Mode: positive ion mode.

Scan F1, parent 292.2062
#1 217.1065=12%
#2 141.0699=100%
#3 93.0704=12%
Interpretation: Composition C21H26N+; not identified further. Class: Naphthalenes. RT = 8.9 min.
Peak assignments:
- 93.0704 C7H9+
- 141.0699 C11H9+

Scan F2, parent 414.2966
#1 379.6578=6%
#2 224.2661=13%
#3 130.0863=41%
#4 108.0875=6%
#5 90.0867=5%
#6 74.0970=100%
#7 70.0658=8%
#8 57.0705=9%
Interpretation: Not annotated. RT = 8.1 min

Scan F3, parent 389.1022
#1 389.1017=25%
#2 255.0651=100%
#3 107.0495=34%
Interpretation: Likely formula C23H16O6 ([M+H]+, ion C23H17O6+). Class: Isoflavonoids. RT = 8.1 min.
Peak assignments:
- 107.0495 C7H7O+
- 255.0651 C15H11O4+
- 389.1017 precursor

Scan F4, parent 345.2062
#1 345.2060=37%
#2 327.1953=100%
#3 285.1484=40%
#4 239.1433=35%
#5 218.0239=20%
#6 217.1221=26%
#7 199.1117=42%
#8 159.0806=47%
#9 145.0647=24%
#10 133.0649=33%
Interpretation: Composition C21H29O4+; not identified further. RT = 8.0 min.
Peak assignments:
- 133.0649 C9H9O+
- 145.0647 C10H9O+
- 159.0806 C11H11O+
- 199.1117 C14H15O+
- 217.1221 C14H17O2+
- 239.1433 C17H19O+
- 285.1484 C18H21O3+ (loss of C3H8O)
- 327.1953 C21H27O3+ (loss of H2O)
- 345.2060 precursor

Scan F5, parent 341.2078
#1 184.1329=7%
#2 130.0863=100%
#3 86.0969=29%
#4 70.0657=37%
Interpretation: Likely formula C17H28N2O5 ([M+H]+, ion C17H29N2O5+). Class: Carboxylic acids and derivatives. RT = 8.1 min.
Peak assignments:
- 70.0657 C4H8N+
- 86.0969 C5H12N+
- 130.0863 C6H12NO2+
- 184.1329 C10H18NO2+

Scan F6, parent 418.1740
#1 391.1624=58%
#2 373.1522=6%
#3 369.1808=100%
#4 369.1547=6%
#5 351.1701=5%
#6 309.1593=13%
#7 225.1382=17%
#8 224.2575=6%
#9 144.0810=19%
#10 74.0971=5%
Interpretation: Likely formula C22H25N3O4 ([M+Na]+, ion C22H25N3NaO4+). RT = 8.9 min.
Peak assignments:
- 74.0971 C4H12N+
- 144.0810 C10H10N+
- 225.1382 C15H17N2+
- 309.1593 C19H21N2O2+
- 351.1701 C21H23N2O3+ (loss of CH2NNaO)
- 369.1808 C21H25N2O4+ (loss of CNNa)
- 373.1522 C21H22N2NaO3+ (loss of CH3NO)
- 391.1624 C21H24N2NaO4+ (loss of HCN)

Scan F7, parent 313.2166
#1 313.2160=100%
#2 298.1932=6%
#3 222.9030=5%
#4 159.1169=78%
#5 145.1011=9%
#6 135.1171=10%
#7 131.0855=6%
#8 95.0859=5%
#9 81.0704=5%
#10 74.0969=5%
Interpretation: Composition C21H29O2+; not identified further. RT = 9.1 min.
Peak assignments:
- 81.0704 C6H9+
- 95.0859 C7H11+
- 131.0855 C10H11+
- 135.1171 C10H15+
- 145.1011 C11H13+
- 159.1169 C12H15+
- 313.2160 precursor

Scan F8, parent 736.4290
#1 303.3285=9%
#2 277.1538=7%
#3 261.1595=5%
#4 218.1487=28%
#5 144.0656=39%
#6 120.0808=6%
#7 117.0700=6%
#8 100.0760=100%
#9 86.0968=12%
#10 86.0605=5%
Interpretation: Likely formula C40H57N5O8 ([M+H]+, ion C40H58N5O8+). RT = 7.9 min.
Possible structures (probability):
- CC(C)CC(NC(=O)C(CCc1ccccc1)NC(=O)C[N+]1([O-])CCOCC1)C(=O)NC(Cc1ccccc1)C(=O)NC(CC(C)C)C(=O)C1(C)CO1 as [M+H]+ (in silico) (0.12)
- CC(C)CC(NC(=O)C(CCc1ccccc1)NC(=O)CN1CCOCC1)C(=O)NC(Cc1ccccc1)C(=O)NC(CC(C)C)C(=O)C1(CO)CO1 as [M+H]+ (0.04)
- COC(=O)C=CC(CC(C)C)NC(=O)C(Cc1ccccc1)NC(=O)C(CC(C)C)NC(=O)C(CCc1ccccc1)NC(=O)C[N+]1([O-])CCOCC1 as [M+H]+ (in silico) (0.03)
- CC(C)CC(NC(=O)C(CCc1ccccc1)NC(=O)C[N+]1([O-])CCOCC1)C(=O)NC(Cc1ccccc1)C(=O)NC(CC(C)C)C(=O)C(C)(O)CO as [M+H-H2O]+ (in silico) (0.03)
- something else (0.78)
Peak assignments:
- 86.0605 C4H8NO+
- 86.0968 C5H12N+
- 100.0760 C5H10NO+
- 117.0700 C9H9+
- 120.0808 C8H10N+
- 144.0656 C6H10NO3+
- 261.1595 C15H21N2O2+

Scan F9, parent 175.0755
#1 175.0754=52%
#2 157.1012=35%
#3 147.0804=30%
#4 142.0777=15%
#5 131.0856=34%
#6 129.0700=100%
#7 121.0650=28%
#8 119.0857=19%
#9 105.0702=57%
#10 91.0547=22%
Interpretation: Composition C11H11O2+; not identified further. RT = 7.9 min.
Peak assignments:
- 91.0547 C7H7+ (loss of C4H4O2)
- 105.0702 C8H9+ (loss of C3H2O2)
- 119.0857 C9H11+ (loss of C2O2)
- 121.0650 C8H9O+ (loss of C3H2O)
- 129.0700 C10H9+ (loss of CH2O2)
- 131.0856 C10H11+ (loss of CO2)
- 147.0804 C10H11O+ (loss of CO)
- 175.0754 precursor

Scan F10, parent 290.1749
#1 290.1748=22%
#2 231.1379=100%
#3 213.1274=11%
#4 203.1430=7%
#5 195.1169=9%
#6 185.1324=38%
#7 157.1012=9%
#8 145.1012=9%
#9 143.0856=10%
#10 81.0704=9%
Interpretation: Composition C17H24NO3+; not identified further. RT = 7.9 min.
Peak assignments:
- 81.0704 C6H9+
- 143.0856 C11H11+
- 145.1012 C11H13+
- 157.1012 C12H13+
- 185.1324 C14H17+
- 195.1169 C15H15+ (loss of C2H9NO3)
- 203.1430 C14H19O+ (loss of C3H5NO2)
- 213.1274 C15H17O+ (loss of C2H7NO2)
- 231.1379 C15H19O2+ (loss of C2H5NO)
- 290.1748 precursor

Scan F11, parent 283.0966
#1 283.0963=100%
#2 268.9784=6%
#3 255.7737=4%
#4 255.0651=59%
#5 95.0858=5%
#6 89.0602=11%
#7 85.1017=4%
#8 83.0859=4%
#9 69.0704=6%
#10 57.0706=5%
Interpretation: Composition C17H15O4+; not identified further. RT = 8.3 min.
Peak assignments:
- 69.0704 C5H9+
- 255.0651 C15H11O4+ (loss of C2H4)
- 283.0963 precursor

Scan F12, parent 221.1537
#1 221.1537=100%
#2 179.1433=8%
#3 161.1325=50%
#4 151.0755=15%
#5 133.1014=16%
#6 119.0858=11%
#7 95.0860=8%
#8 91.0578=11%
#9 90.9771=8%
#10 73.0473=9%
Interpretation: Composition C14H21O2+; not identified further. RT = 9.1 min.
Peak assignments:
- 95.0860 C7H11+
- 119.0858 C9H11+
- 133.1014 C10H13+ (loss of C4H8O2)
- 151.0755 C9H11O2+ (loss of C5H10)
- 161.1325 C12H17+ (loss of C2H4O2)
- 179.1433 C12H19O+ (loss of C2H2O)
- 221.1537 precursor

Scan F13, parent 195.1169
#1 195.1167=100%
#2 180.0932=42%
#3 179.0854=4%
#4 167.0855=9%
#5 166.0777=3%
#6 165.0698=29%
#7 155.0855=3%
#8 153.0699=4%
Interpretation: Composition C15H15+; not identified further. RT = 7.9 min.
Peak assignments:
- 153.0699 C12H9+ (loss of C3H6)
- 155.0855 C12H11+ (loss of C3H4)
- 165.0698 C13H9+ (loss of C2H6)
- 167.0855 C13H11+ (loss of C2H4)
- 179.0854 C14H11+ (loss of CH4)
- 180.0932 C14H12+•
- 195.1167 precursor

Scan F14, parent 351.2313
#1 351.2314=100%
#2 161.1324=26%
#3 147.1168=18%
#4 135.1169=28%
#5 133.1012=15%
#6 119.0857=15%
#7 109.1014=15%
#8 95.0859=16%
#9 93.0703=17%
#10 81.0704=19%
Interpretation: Composition C24H31O2+; not identified further. RT = 7.9 min.
Peak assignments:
- 81.0704 C6H9+
- 93.0703 C7H9+
- 95.0859 C7H11+
- 109.1014 C8H13+
- 119.0857 C9H11+
- 133.1012 C10H13+
- 135.1169 C10H15+
- 147.1168 C11H15+
- 161.1324 C12H17+
- 351.2314 precursor

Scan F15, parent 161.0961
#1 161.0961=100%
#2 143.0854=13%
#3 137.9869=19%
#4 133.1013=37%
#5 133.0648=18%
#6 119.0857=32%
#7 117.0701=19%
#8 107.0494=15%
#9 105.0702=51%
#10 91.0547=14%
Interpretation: Composition C11H13O+; not identified further. RT = 7.9 min.
Peak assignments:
- 91.0547 C7H7+ (loss of C4H6O)
- 105.0702 C8H9+ (loss of C3H4O)
- 107.0494 C7H7O+ (loss of C4H6)
- 117.0701 C9H9+ (loss of C2H4O)
- 119.0857 C9H11+ (loss of C2H2O)
- 133.0648 C9H9O+ (loss of C2H4)
- 133.1013 C10H13+ (loss of CO)
- 143.0854 C11H11+ (loss of H2O)
- 161.0961 precursor

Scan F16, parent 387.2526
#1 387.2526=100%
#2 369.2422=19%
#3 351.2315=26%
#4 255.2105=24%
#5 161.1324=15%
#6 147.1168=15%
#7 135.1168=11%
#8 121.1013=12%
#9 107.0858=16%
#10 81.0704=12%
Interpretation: Putatively Bufalin (C24H34O4, [M+H]+): CC12CCC(O)CC1CCC1C2CCC2(C)C(c3ccc(=O)oc3)CCC12O Regioisomers cannot be ruled out by MS2. Belongs to Steroids and steroid derivatives. RT = 7.9 min.
Peak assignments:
- 81.0704 C6H9+
- 107.0858 C8H11+
- 121.1013 C9H13+
- 135.1168 C10H15+
- 147.1168 C11H15+
- 161.1324 C12H17+
- 255.2105 C19H27+
- 351.2315 C24H31O2+ (loss of 2 H2O)
- 369.2422 C24H33O3+ (loss of H2O)
- 387.2526 precursor

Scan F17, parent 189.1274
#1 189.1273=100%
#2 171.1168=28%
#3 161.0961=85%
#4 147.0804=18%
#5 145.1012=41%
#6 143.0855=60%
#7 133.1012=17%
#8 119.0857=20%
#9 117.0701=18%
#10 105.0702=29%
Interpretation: Composition C13H17O+; not identified further. RT = 7.9 min.
Peak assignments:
- 105.0702 C8H9+ (loss of C5H8O)
- 117.0701 C9H9+ (loss of C4H8O)
- 119.0857 C9H11+ (loss of C4H6O)
- 133.1012 C10H13+ (loss of C3H4O)
- 143.0855 C11H11+ (loss of C2H6O)
- 145.1012 C11H13+ (loss of C2H4O)
- 147.0804 C10H11O+ (loss of C3H6)
- 161.0961 C11H13O+ (loss of C2H4)
- 171.1168 C13H15+ (loss of H2O)
- 189.1273 precursor

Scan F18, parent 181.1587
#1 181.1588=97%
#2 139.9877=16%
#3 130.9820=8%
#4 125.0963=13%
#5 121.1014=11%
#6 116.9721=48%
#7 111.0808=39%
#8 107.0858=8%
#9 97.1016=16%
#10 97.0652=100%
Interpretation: Composition C12H21O+; not identified further. Class: Organooxygen compounds. RT = 9.1 min.
Peak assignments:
- 97.0652 C6H9O+ (loss of C6H12)
- 97.1016 C7H13+ (loss of C5H8O)
- 107.0858 C8H11+ (loss of C4H10O)
- 111.0808 C7H11O+ (loss of C5H10)
- 121.1014 C9H13+ (loss of C3H8O)
- 125.0963 C8H13O+ (loss of C4H8)
- 181.1588 precursor

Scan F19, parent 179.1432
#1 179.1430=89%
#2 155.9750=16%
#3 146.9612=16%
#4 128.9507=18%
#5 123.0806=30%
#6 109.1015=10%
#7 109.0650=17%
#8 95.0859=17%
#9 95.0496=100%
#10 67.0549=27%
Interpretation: Composition C12H19O+; not identified further. RT = 8.9 min.
Possible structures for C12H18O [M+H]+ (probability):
- CCCCCCCC1=CC=CC1=O (in silico) (0.07)
- 3a,7,7-trimethyl-4,5,6,7a-tetrahydroinden-1-one, CC1(C)CCCC2(C)C=CC(=O)C12 (0.03)
- something else (0.90)
Peak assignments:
- 67.0549 C5H7+
- 95.0496 C6H7O+ (loss of C6H12)
- 95.0859 C7H11+ (loss of C5H8O)
- 109.0650 C7H9O+ (loss of C5H10)
- 109.1015 C8H13+ (loss of C4H6O)
- 123.0806 C8H11O+ (loss of C4H8)
- 179.1430 precursor

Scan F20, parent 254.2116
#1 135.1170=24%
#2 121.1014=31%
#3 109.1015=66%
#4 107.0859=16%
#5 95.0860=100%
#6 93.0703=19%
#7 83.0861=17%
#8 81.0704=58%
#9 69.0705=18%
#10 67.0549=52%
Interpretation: Composition C15H28NO2+; not identified further. RT = 8.7 min.
Peak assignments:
- 67.0549 C5H7+
- 69.0705 C5H9+
- 81.0704 C6H9+
- 83.0861 C6H11+
- 93.0703 C7H9+
- 95.0860 C7H11+
- 107.0859 C8H11+
- 109.1015 C8H13+
- 121.1014 C9H13+
- 135.1170 C10H15+

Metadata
MS platform: Q Exactive HF
Preparation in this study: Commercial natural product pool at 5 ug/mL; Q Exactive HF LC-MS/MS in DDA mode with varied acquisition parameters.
Dose: 5 ug/mL
Method: DDA, MS2 resolution 30K
Material: commercial natural products pool
Data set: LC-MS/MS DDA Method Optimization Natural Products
Tags: Natural compounds, Parameters, DDA
